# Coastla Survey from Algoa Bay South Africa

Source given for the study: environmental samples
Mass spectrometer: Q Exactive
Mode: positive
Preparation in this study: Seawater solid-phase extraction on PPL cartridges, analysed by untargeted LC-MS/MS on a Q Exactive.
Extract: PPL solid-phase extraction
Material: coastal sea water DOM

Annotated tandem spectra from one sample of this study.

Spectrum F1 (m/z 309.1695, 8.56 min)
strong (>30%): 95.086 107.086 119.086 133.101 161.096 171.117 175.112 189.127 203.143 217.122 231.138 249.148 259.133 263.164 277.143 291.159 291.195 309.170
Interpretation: The ion is C17H25O5+. (p = 1.00).
Fragment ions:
  95.086 C7H11+
  107.086 C8H11+
  119.086 C9H11+ (loss of C8H14O5)
  171.117 C13H15+ (loss of C4H10O5)
  175.112 C12H15O+ (loss of C5H10O4)
  189.127 C13H17O+ (loss of C4H8O4)
  203.143 C14H19O+ (loss of C3H6O4)
  217.122 C14H17O2+ (loss of C3H8O3)
  231.138 C15H19O2+ (loss of C2H6O3)
  249.148 C15H21O3+ (loss of C2H4O2)
  259.133 C16H19O3+ (loss of CH6O2)
  263.164 C16H23O3+ (loss of CH2O2)
  277.143 C16H21O4+ (loss of CH4O)
  291.159 C17H23O4+ (loss of H2O)
  309.170 precursor

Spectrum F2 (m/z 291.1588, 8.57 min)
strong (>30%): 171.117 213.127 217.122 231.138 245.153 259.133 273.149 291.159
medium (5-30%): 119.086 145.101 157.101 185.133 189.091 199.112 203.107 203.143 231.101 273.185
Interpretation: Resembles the [M+H-H2O]+ spectrum of artemisinin (CC1CCC2C(C)C(=O)OC3OC4(C)CCC1C32OO4, m/z 265.1434); the precursor differs by +C2H2. 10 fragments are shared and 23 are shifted. Ion formula C17H23O4+. The scaffold is a hypothesis. Possibly an in-source product of F1.
Fragment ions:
  119.086 C9H11+ (loss of C8H12O4)
  171.117 C13H15+ (loss of C4H8O4)
  185.133 C14H17+ (loss of C3H6O4)
  189.091 C12H13O2+ (loss of C5H10O2)
  199.112 C14H15O+ (loss of C3H8O3)
  203.107 C13H15O2+ (loss of C4H8O2)
  203.143 C14H19O+ (loss of C3H4O3)
  213.127 C15H17O+ (loss of C2H6O3)
  217.122 C14H17O2+ (loss of C3H6O2)
  231.138 C15H19O2+ (loss of C2H4O2)
  245.153 C16H21O2+ (loss of CH2O2)
  273.149 C17H21O3+ (loss of H2O)
  291.159 precursor

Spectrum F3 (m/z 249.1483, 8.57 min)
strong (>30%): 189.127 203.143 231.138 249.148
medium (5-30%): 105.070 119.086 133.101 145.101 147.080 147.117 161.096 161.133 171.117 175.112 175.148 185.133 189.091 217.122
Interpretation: The ion is C15H21O3+. (p = 1.00) Co-elutes with F1, which gives this ion as a fragment: possibly formed in the source.
Fragment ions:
  105.070 C8H9+ (loss of C7H12O3)
  119.086 C9H11+ (loss of C6H10O3)
  147.080 C10H11O+ (loss of C5H10O2)
  147.117 C11H15+ (loss of C4H6O3)
  161.133 C12H17+ (loss of C3H4O3)
  171.117 C13H15+ (loss of C2H6O3)
  175.112 C12H15O+ (loss of C3H6O2)
  175.148 C13H19+ (loss of C2H2O3)
  185.133 C14H17+ (loss of CH2O2 + H2O)
  189.091 C12H13O2+ (loss of C3H8O)
  189.127 C13H17O+ (loss of C2H4O2)
  203.143 C14H19O+ (loss of CH2O2)
  217.122 C14H17O2+ (loss of CH4O)
  231.138 C15H19O2+ (loss of H2O)
  249.148 precursor

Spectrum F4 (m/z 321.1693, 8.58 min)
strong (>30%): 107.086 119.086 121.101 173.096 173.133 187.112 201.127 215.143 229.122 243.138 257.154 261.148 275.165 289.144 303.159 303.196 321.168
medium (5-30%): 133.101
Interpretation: Unknown.

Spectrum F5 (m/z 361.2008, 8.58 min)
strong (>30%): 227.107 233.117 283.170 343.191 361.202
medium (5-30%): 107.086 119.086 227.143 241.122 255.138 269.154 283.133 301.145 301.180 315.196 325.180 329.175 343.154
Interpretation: The ion is C21H29O5+. (p = 1.00).
Fragment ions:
  107.086 C8H11+
  119.086 C9H11+
  227.107 C15H15O2+ (loss of C6H14O3)
  227.143 C16H19O+ (loss of C5H10O4)
  233.117 C14H17O3+ (loss of C7H12O2)
  241.122 C16H17O2+ (loss of C5H12O3)
  255.138 C17H19O2+ (loss of C4H10O3)
  269.154 C18H21O2+ (loss of C3H8O3)
  283.133 C18H19O3+ (loss of C3H10O2)
  283.170 C19H23O2+ (loss of C2H6O3)
  301.180 C19H25O3+ (loss of C2H4O2)
  315.196 C20H27O3+ (loss of CH2O2)
  325.180 C21H25O3+ (loss of 2 H2O)
  329.175 C20H25O4+ (loss of CH4O)
  343.191 C21H27O4+ (loss of H2O)
  361.202 precursor

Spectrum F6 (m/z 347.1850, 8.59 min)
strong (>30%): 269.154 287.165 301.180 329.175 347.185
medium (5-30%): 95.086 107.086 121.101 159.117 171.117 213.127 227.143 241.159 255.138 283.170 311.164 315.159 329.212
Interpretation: The ion is C20H27O5+. (p = 1.00).
Fragment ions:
  95.086 C7H11+
  107.086 C8H11+
  171.117 C13H15+ (loss of C7H12O5)
  213.127 C15H17O+ (loss of C5H10O4)
  227.143 C16H19O+ (loss of C4H8O4)
  241.159 C17H21O+ (loss of C3H6O4)
  255.138 C17H19O2+ (loss of C3H8O3)
  269.154 C18H21O2+ (loss of C2H6O3)
  283.170 C19H23O2+ (loss of CH2O2 + H2O)
  287.165 C18H23O3+ (loss of C2H4O2)
  301.180 C19H25O3+ (loss of CH2O2)
  311.164 C20H23O3+ (loss of 2 H2O)
  315.159 C19H23O4+ (loss of CH4O)
  329.175 C20H25O4+ (loss of H2O)
  347.185 precursor

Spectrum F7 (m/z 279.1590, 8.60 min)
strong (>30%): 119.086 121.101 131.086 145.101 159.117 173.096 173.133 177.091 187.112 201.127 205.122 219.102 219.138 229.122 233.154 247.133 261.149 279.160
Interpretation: C16H23O4+; most likely C16H22O4 as [M+H]+. No structure assigned. (p = 0.91).
Fragment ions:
  119.086 C9H11+ (loss of C7H12O4)
  131.086 C10H11+ (loss of C6H12O4)
  173.133 C13H17+ (loss of C3H6O4)
  177.091 C11H13O2+ (loss of C5H10O2)
  187.112 C13H15O+ (loss of C3H8O3)
  201.127 C14H17O+ (loss of C2H6O3)
  205.122 C13H17O2+ (loss of C3H6O2)
  219.102 C13H15O3+ (loss of C3H8O)
  219.138 C14H19O2+ (loss of C2H4O2)
  229.122 C15H17O2+ (loss of CH6O2)
  233.154 C15H21O2+ (loss of CH2O2)
  247.133 C15H19O3+ (loss of CH4O)
  261.149 C16H21O3+ (loss of H2O)
  279.160 precursor

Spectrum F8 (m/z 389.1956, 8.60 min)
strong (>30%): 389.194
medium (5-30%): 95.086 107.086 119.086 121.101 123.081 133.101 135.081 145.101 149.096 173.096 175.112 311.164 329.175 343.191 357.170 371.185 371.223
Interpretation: The ion is C22H29O6+. (p = 1.00).
Fragment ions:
  95.086 C7H11+
  107.086 C8H11+
  119.086 C9H11+
  175.112 C12H15O+
  311.164 C20H23O3+ (loss of C2H6O3)
  329.175 C20H25O4+ (loss of C2H4O2)
  343.191 C21H27O4+ (loss of CH2O2)
  357.170 C21H25O5+ (loss of CH4O)
  371.185 C22H27O5+ (loss of H2O)
  389.194 precursor

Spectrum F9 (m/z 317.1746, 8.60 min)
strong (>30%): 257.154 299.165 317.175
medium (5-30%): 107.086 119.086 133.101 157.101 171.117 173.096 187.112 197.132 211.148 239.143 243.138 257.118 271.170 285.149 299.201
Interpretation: The ion is C19H25O4+. (p = 1.00).
Fragment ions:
  107.086 C8H11+
  119.086 C9H11+ (loss of C10H14O4)
  171.117 C13H15+ (loss of C6H10O4)
  187.112 C13H15O+ (loss of C6H10O3)
  197.132 C15H17+ (loss of C4H8O4)
  211.148 C16H19+ (loss of C3H6O4)
  239.143 C17H19O+ (loss of C2H6O3)
  243.138 C16H19O2+ (loss of C3H6O2)
  257.118 C16H17O3+ (loss of C3H8O)
  257.154 C17H21O2+ (loss of C2H4O2)
  271.170 C18H23O2+ (loss of CH2O2)
  285.149 C18H21O3+ (loss of CH4O)
  299.165 C19H23O3+ (loss of H2O)
  317.175 precursor

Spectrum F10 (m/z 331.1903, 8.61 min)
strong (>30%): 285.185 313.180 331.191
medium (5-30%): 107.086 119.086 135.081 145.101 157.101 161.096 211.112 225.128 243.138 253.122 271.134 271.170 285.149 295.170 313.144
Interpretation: The ion is C20H27O4+. (p = 1.00).
Fragment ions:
  107.086 C8H11+
  119.086 C9H11+
  211.112 C15H15O+ (loss of C5H12O3)
  225.128 C16H17O+ (loss of C4H10O3)
  243.138 C16H19O2+ (loss of C4H8O2)
  253.122 C17H17O2+ (loss of C3H10O2)
  271.134 C17H19O3+ (loss of C3H8O)
  271.170 C18H23O2+ (loss of C2H4O2)
  285.149 C18H21O3+ (loss of C2H6O)
  285.185 C19H25O2+ (loss of CH2O2)
  295.170 C20H23O2+ (loss of 2 H2O)
  313.180 C20H25O3+ (loss of H2O)
  331.191 precursor

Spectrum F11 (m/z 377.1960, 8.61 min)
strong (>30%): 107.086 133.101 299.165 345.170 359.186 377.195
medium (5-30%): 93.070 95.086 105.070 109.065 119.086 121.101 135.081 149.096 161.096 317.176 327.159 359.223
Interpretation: The ion is C21H29O6+. (p = 1.00).
Fragment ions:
  93.070 C7H9+
  95.086 C7H11+
  105.070 C8H9+
  107.086 C8H11+
  109.065 C7H9O+
  119.086 C9H11+
  299.165 C19H23O3+ (loss of C2H6O3)
  317.176 C19H25O4+ (loss of C2H4O2)
  327.159 C20H23O4+ (loss of CH6O2)
  345.170 C20H25O5+ (loss of CH4O)
  359.186 C21H27O5+ (loss of H2O)
  377.195 precursor

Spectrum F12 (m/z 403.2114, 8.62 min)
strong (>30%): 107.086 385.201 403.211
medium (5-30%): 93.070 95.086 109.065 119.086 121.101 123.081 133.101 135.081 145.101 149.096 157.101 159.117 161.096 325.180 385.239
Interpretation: The ion is C23H31O6+. (p = 1.00).
Fragment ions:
  93.070 C7H9+
  95.086 C7H11+
  107.086 C8H11+
  109.065 C7H9O+
  119.086 C9H11+
  325.180 C21H25O3+ (loss of C2H6O3)
  385.201 C23H29O5+ (loss of H2O)
  403.211 precursor

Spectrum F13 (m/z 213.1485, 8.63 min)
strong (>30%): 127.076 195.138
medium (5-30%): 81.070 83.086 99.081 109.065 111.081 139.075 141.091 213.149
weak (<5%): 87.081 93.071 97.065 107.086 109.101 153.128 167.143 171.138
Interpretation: The ion is C12H21O3+. (p = 1.00).
Fragment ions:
  81.070 C6H9+ (loss of C6H12O3)
  83.086 C6H11+ (loss of C6H10O3)
  99.081 C6H11O+ (loss of C6H10O2)
  109.065 C7H9O+ (loss of C5H12O2)
  111.081 C7H11O+ (loss of C5H10O2)
  127.076 C7H11O2+ (loss of C5H10O)
  139.075 C8H11O2+ (loss of C4H10O)
  141.091 C8H13O2+ (loss of C4H8O)
  195.138 C12H19O2+ (loss of H2O)
  213.149 precursor

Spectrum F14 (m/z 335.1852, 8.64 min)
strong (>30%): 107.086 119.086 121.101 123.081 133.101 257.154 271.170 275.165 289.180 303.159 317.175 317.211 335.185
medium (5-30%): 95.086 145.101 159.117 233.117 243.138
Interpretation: The ion is C19H27O5+. (p = 1.00).
Fragment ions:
  95.086 C7H11+
  107.086 C8H11+
  119.086 C9H11+
  233.117 C14H17O3+ (loss of C5H10O2)
  243.138 C16H19O2+ (loss of C3H8O3)
  257.154 C17H21O2+ (loss of C2H6O3)
  271.170 C18H23O2+ (loss of CH2O2 + H2O)
  275.165 C17H23O3+ (loss of C2H4O2)
  289.180 C18H25O3+ (loss of CH2O2)
  303.159 C18H23O4+ (loss of CH4O)
  317.175 C19H25O4+ (loss of H2O)
  335.185 precursor

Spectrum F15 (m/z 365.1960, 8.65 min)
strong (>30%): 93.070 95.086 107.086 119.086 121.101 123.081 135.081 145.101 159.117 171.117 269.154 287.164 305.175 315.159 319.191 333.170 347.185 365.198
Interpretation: Unassigned.

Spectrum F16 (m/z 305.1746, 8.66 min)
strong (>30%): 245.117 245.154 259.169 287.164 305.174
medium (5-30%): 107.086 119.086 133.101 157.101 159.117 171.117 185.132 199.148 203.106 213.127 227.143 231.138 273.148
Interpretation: The ion is C18H25O4+. (p = 1.00).
Fragment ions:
  107.086 C8H11+ (loss of C10H14O4)
  119.086 C9H11+ (loss of C9H14O4)
  171.117 C13H15+ (loss of C5H10O4)
  185.132 C14H17+ (loss of C4H8O4)
  199.148 C15H19+ (loss of C3H6O4)
  203.106 C13H15O2+ (loss of C5H10O2)
  213.127 C15H17O+ (loss of C3H8O3)
  227.143 C16H19O+ (loss of C2H6O3)
  231.138 C15H19O2+ (loss of C3H6O2)
  245.117 C15H17O3+ (loss of C3H8O)
  245.154 C16H21O2+ (loss of C2H4O2)
  259.169 C17H23O2+ (loss of CH2O2)
  273.148 C17H21O3+ (loss of CH4O)
  287.164 C18H23O3+ (loss of H2O)
  305.174 precursor

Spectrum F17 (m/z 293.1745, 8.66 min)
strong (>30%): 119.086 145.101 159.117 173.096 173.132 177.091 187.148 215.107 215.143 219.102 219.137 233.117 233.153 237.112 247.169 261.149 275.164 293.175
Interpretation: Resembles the [M+H]+ spectrum of parthenolide (C=C1C(=O)OC2C1CCC(C)=CCCC1(C)OC21, m/z 249.1485); the precursor differs by +C2H4O. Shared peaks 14, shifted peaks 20. Ion C17H25O4+, neutral C17H24O4. The link is tentative.
Fragment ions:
  119.086 C9H11+ (loss of C8H14O4)
  177.091 C11H13O2+ (loss of C6H12O2)
  187.148 C14H19+ (loss of C3H6O4)
  215.107 C14H15O2+ (loss of C3H10O2)
  215.143 C15H19O+ (loss of C2H6O3)
  219.102 C13H15O3+ (loss of C4H10O)
  219.137 C14H19O2+ (loss of C3H6O2)
  233.117 C14H17O3+ (loss of C3H8O)
  233.153 C15H21O2+ (loss of C2H4O2)
  247.169 C16H23O2+ (loss of CH2O2)
  275.164 C17H23O3+ (loss of H2O)
  293.175 precursor

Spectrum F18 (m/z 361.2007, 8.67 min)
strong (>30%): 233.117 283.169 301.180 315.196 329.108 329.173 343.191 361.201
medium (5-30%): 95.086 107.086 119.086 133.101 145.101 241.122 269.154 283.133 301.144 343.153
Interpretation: The ion is C21H29O5+. (p = 1.00).
Fragment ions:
  95.086 C7H11+
  107.086 C8H11+
  119.086 C9H11+
  233.117 C14H17O3+ (loss of C7H12O2)
  241.122 C16H17O2+ (loss of C5H12O3)
  269.154 C18H21O2+ (loss of C3H8O3)
  283.133 C18H19O3+ (loss of C3H10O2)
  283.169 C19H23O2+ (loss of C2H6O3)
  301.144 C18H21O4+ (loss of C3H8O)
  301.180 C19H25O3+ (loss of C2H4O2)
  315.196 C20H27O3+ (loss of CH2O2)
  343.191 C21H27O4+ (loss of H2O)
  361.201 precursor

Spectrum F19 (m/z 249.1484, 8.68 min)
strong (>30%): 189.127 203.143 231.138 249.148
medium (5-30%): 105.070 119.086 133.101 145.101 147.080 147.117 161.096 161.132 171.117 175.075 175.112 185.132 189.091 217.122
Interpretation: The ion is C15H21O3+. (p = 1.00).
Fragment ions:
  105.070 C8H9+ (loss of C7H12O3)
  119.086 C9H11+ (loss of C6H10O3)
  147.080 C10H11O+ (loss of C5H10O2)
  147.117 C11H15+ (loss of C4H6O3)
  161.132 C12H17+ (loss of C3H4O3)
  171.117 C13H15+ (loss of C2H6O3)
  175.075 C11H11O2+ (loss of C4H10O)
  175.112 C12H15O+ (loss of C3H6O2)
  185.132 C14H17+ (loss of CH2O2 + H2O)
  189.091 C12H13O2+ (loss of C3H8O)
  189.127 C13H17O+ (loss of C2H4O2)
  203.143 C14H19O+ (loss of CH2O2)
  217.122 C14H17O2+ (loss of CH4O)
  231.138 C15H19O2+ (loss of H2O)
  249.148 precursor

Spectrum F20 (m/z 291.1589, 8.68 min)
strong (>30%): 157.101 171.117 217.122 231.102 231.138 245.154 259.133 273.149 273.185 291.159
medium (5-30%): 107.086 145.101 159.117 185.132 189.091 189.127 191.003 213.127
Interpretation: The ion is C17H23O4+. (p = 1.00).
Fragment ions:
  107.086 C8H11+ (loss of C9H12O4)
  171.117 C13H15+ (loss of C4H8O4)
  185.132 C14H17+ (loss of C3H6O4)
  189.091 C12H13O2+ (loss of C5H10O2)
  189.127 C13H17O+ (loss of C4H6O3)
  213.127 C15H17O+ (loss of C2H6O3)
  217.122 C14H17O2+ (loss of C3H6O2)
  231.102 C14H15O3+ (loss of C3H8O)
  231.138 C15H19O2+ (loss of C2H4O2)
  245.154 C16H21O2+ (loss of CH2O2)
  259.133 C16H19O3+ (loss of CH4O)
  273.149 C17H21O3+ (loss of H2O)
  291.159 precursor

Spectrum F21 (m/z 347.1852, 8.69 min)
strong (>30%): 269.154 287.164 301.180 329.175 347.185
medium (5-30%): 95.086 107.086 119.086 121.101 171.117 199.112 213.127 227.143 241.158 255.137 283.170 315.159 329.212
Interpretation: The ion is C20H27O5+. (p = 1.00).
Fragment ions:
  95.086 C7H11+
  107.086 C8H11+
  119.086 C9H11+
  171.117 C13H15+ (loss of C7H12O5)
  199.112 C14H15O+ (loss of C6H12O4)
  213.127 C15H17O+ (loss of C5H10O4)
  227.143 C16H19O+ (loss of C4H8O4)
  241.158 C17H21O+ (loss of C3H6O4)
  255.137 C17H19O2+ (loss of C3H8O3)
  269.154 C18H21O2+ (loss of C2H6O3)
  283.170 C19H23O2+ (loss of CH2O2 + H2O)
  287.164 C18H23O3+ (loss of C2H4O2)
  301.180 C19H25O3+ (loss of CH2O2)
  315.159 C19H23O4+ (loss of CH4O)
  329.175 C20H25O4+ (loss of H2O)
  347.185 precursor

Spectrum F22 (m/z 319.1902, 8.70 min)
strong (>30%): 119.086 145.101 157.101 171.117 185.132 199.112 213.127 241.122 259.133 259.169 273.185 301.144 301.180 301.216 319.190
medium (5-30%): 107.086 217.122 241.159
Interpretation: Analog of parthenolide (C=C1C(=O)OC2C1CCC(C)=CCCC1(C)OC21); mass difference +70.0419, +C4H6O. (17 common, 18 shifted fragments) Likely C19H26O4, observed as [M+H]+. The link is tentative.
Fragment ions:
  107.086 C8H11+
  119.086 C9H11+
  171.117 C13H15+ (loss of C6H12O4)
  185.132 C14H17+ (loss of C5H10O4)
  199.112 C14H15O+ (loss of C5H12O3)
  213.127 C15H17O+ (loss of C4H10O3)
  217.122 C14H17O2+ (loss of C5H10O2)
  241.122 C16H17O2+ (loss of C3H10O2)
  241.159 C17H21O+ (loss of C2H6O3)
  259.133 C16H19O3+ (loss of C3H8O)
  259.169 C17H23O2+ (loss of C2H4O2)
  273.185 C18H25O2+ (loss of CH2O2)
  301.180 C19H25O3+ (loss of H2O)
  319.190 precursor

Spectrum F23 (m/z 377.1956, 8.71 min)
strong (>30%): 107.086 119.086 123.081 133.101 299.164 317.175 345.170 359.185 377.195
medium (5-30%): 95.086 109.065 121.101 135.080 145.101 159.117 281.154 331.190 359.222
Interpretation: The ion is C21H29O6+. Class: Prenol lipids. (p = 1.00).
Fragment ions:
  95.086 C7H11+
  107.086 C8H11+
  109.065 C7H9O+
  119.086 C9H11+
  281.154 C19H21O2+ (loss of C2H8O4)
  299.164 C19H23O3+ (loss of C2H6O3)
  317.175 C19H25O4+ (loss of C2H4O2)
  331.190 C20H27O4+ (loss of CH2O2)
  345.170 C20H25O5+ (loss of CH4O)
  359.185 C21H27O5+ (loss of H2O)
  377.195 precursor

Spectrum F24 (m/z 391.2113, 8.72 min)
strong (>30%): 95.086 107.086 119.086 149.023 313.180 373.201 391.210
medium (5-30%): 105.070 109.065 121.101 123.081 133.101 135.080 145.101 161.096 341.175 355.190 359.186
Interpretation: The ion is C22H31O6+. (p = 1.00).
Fragment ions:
  95.086 C7H11+
  105.070 C8H9+
  107.086 C8H11+
  109.065 C7H9O+
  119.086 C9H11+
  149.023 C8H5O3+
  313.180 C20H25O3+ (loss of C2H6O3)
  341.175 C21H25O4+ (loss of CH6O2)
  355.190 C22H27O4+ (loss of 2 H2O)
  359.186 C21H27O5+ (loss of CH4O)
  373.201 C22H29O5+ (loss of H2O)
  391.210 precursor

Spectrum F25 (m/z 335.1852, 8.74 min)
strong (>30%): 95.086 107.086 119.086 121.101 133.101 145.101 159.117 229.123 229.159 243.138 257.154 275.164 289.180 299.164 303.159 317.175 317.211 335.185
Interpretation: The ion is C19H27O5+. (p = 1.00).
Fragment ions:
  95.086 C7H11+
  107.086 C8H11+
  119.086 C9H11+
  229.123 C15H17O2+ (loss of C4H10O3)
  229.159 C16H21O+ (loss of C3H6O4)
  243.138 C16H19O2+ (loss of C3H8O3)
  257.154 C17H21O2+ (loss of C2H6O3)
  275.164 C17H23O3+ (loss of C2H4O2)
  289.180 C18H25O3+ (loss of CH2O2)
  299.164 C19H23O3+ (loss of 2 H2O)
  303.159 C18H23O4+ (loss of CH4O)
  317.175 C19H25O4+ (loss of H2O)
  335.185 precursor

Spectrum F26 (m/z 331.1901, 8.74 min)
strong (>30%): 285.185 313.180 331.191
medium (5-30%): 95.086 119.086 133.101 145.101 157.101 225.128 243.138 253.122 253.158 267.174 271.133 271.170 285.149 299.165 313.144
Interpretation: The ion is C20H27O4+. (p = 1.00).
Fragment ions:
  95.086 C7H11+
  119.086 C9H11+
  225.128 C16H17O+ (loss of C4H10O3)
  243.138 C16H19O2+ (loss of C4H8O2)
  253.122 C17H17O2+ (loss of C3H10O2)
  253.158 C18H21O+ (loss of C2H6O3)
  267.174 C19H23O+ (loss of CH2O2 + H2O)
  271.133 C17H19O3+ (loss of C3H8O)
  271.170 C18H23O2+ (loss of C2H4O2)
  285.149 C18H21O3+ (loss of C2H6O)
  285.185 C19H25O2+ (loss of CH2O2)
  299.165 C19H23O3+ (loss of CH4O)
  313.180 C20H25O3+ (loss of H2O)
  331.191 precursor

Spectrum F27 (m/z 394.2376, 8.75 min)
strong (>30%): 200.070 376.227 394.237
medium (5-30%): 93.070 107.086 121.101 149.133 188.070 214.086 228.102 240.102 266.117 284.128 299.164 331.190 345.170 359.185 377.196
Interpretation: The ion is C25H32NO3+. (p = 1.00).
Fragment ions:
  93.070 C7H9+
  107.086 C8H11+
  149.133 C11H17+
  188.070 C11H10NO2+
  200.070 C12H10NO2+ (loss of C13H22O)
  214.086 C13H12NO2+ (loss of C12H20O)
  228.102 C14H14NO2+ (loss of C11H18O)
  240.102 C15H14NO2+ (loss of C10H18O)
  266.117 C17H16NO2+ (loss of C8H16O)
  284.128 C17H18NO3+ (loss of C8H14)
  299.164 C19H23O3+ (loss of C6H9N)
  376.227 C25H30NO2+ (loss of H2O)
  394.237 precursor

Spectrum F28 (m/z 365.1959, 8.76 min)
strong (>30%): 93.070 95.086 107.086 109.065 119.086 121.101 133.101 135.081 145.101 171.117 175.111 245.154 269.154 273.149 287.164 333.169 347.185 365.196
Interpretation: The ion is C20H29O6+. (p = 1.00).
Fragment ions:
  93.070 C7H9+
  95.086 C7H11+
  107.086 C8H11+
  109.065 C7H9O+
  119.086 C9H11+
  171.117 C13H15+ (loss of C7H14O6)
  175.111 C12H15O+ (loss of C8H14O5)
  245.154 C16H21O2+ (loss of C4H8O4)
  269.154 C18H21O2+ (loss of C2H8O4)
  273.149 C17H21O3+ (loss of C3H8O3)
  287.164 C18H23O3+ (loss of C2H6O3)
  333.169 C19H25O5+ (loss of CH4O)
  347.185 C20H27O5+ (loss of H2O)
  365.196 precursor

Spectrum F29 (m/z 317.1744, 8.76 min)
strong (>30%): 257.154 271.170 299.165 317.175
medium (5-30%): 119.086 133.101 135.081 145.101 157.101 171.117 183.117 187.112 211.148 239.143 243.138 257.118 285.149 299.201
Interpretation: The ion is C19H25O4+. (p = 1.00).
Fragment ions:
  119.086 C9H11+ (loss of C10H14O4)
  171.117 C13H15+ (loss of C6H10O4)
  183.117 C14H15+ (loss of C5H10O4)
  187.112 C13H15O+ (loss of C6H10O3)
  211.148 C16H19+ (loss of C3H6O4)
  239.143 C17H19O+ (loss of C2H6O3)
  243.138 C16H19O2+ (loss of C3H6O2)
  257.118 C16H17O3+ (loss of C3H8O)
  257.154 C17H21O2+ (loss of C2H4O2)
  271.170 C18H23O2+ (loss of CH2O2)
  285.149 C18H21O3+ (loss of CH4O)
  299.165 C19H23O3+ (loss of H2O)
  317.175 precursor
